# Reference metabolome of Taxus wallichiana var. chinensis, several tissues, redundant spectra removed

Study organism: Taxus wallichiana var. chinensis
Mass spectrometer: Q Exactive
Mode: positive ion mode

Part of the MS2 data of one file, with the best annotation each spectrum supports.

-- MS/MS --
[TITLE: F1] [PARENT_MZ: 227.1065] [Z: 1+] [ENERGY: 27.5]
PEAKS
69.034:7 [C4H5O+]
143.085:21 [C11H11+ loss of C4H4O2]
156.093:2
157.101:6 [C12H13+ loss of C3H2O2]
165.070:6 [C13H9+ loss of C2H6O2]
166.078:12 [C13H10+•]
171.080:20 [C12H11O+ loss of C3H4O]
171.117:11 [C13H15+ loss of C2O2]
181.101:31 [C14H13+ loss of CH2O2]
184.087:16
185.096:7 [C13H13O+ loss of C2H2O]
191.085:3
194.073:6
198.104:7
199.112:100 [C14H15O+ loss of CO]
209.096:22 [C15H13O+ loss of H2O]
212.083:18 [C14H12O2+•]
227.107:89 [C15H15O2+ precursor]
-> Ion formula C15H15O2+; adduct and structure open. (p = 1.00)

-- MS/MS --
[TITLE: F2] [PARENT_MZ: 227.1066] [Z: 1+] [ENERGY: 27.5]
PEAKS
69.034:6 [C4H5O+]
99.044:9 [C5H7O2+]
129.070:7 [C10H9+ loss of C5H6O2]
143.086:27 [C11H11+ loss of C4H4O2]
156.093:5
157.101:8 [C12H13+ loss of C3H2O2]
166.078:16 [C13H10+•]
171.081:19 [C12H11O+ loss of C3H4O]
171.117:11 [C13H15+ loss of C2O2]
181.101:34 [C14H13+ loss of CH2O2]
184.086:11
185.096:11 [C13H13O+ loss of C2H2O]
194.072:7
198.104:8
199.112:100 [C14H15O+ loss of CO]
209.096:23 [C15H13O+ loss of H2O]
212.083:19 [C14H12O2+•]
227.106:98 [C15H15O2+ precursor]
-> Ion formula C15H15O2+; adduct and structure open. (p = 1.00)

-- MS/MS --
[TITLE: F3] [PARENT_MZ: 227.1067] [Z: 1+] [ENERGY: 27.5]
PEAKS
69.034:6 [C4H5O+]
143.086:19 [C11H11+ loss of C4H4O2]
165.069:4 [C13H9+ loss of C2H6O2]
166.078:11 [C13H10+•]
171.081:17 [C12H11O+ loss of C3H4O]
171.116:9 [C13H15+ loss of C2O2]
181.101:32 [C14H13+ loss of CH2O2]
183.081:4 [C13H11O+ loss of C2H4O]
184.085:10
184.102:13
185.096:6 [C13H13O+ loss of C2H2O]
191.085:4 [C15H11+ loss of 2 H2O]
194.073:10 [C14H10O+•]
198.104:7
199.112:94 [C14H15O+ loss of CO]
209.096:22 [C15H13O+ loss of H2O]
212.083:14 [C14H12O2+•]
227.107:100 [C15H15O2+ precursor]
-> Ion formula C15H15O2+; adduct and structure open. (p = 1.00)

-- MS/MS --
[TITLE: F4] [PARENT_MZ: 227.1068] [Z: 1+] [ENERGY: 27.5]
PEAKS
69.034:5 [C4H5O+]
129.070:5 [C10H9+ loss of C5H6O2]
143.085:29 [C11H11+ loss of C4H4O2]
145.101:6 [C11H13+ loss of C4H2O2]
157.101:11 [C12H13+ loss of C3H2O2]
166.078:15 [C13H10+•]
171.080:20 [C12H11O+ loss of C3H4O]
171.117:24 [C13H15+ loss of C2O2]
181.101:34 [C14H13+ loss of CH2O2]
184.086:5
184.101:26
185.132:11
194.073:9
198.104:11 [C14H14O+•]
199.112:100 [C14H15O+ loss of CO]
209.096:22 [C15H13O+ loss of H2O]
212.083:14 [C14H12O2+•]
227.106:95 [C15H15O2+ precursor]
-> Ion formula C15H15O2+; adduct and structure open. (p = 1.00)

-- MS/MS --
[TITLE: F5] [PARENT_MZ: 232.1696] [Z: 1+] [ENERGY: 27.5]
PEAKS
69.071:1 [C5H9+]
91.055:1 [C7H7+]
94.029:2 [C5H4NO+]
96.045:1 [C5H6NO+]
105.070:1 [C8H9+]
108.081:1 [C7H10N+]
119.086:2 [C9H11+]
121.101:1 [C9H13+]
122.060:1 [C7H8NO+]
123.117:3 [C9H15+]
136.076:8 [C8H10NO+ loss of C7H12]
149.132:1 [C11H17+ loss of C4H5NO]
150.091:1 [C9H12NO+ loss of C6H10]
162.091:1 [C10H12NO+ loss of C5H10]
164.106:1 [C10H14NO+ loss of C5H8]
176.107:1 [C11H14NO+ loss of C4H8]
214.159:1 [C15H20N+ loss of H2O]
232.169:100 [C15H22NO+ precursor]
-> Ion formula C15H22NO+; adduct and structure open. (p = 0.98)
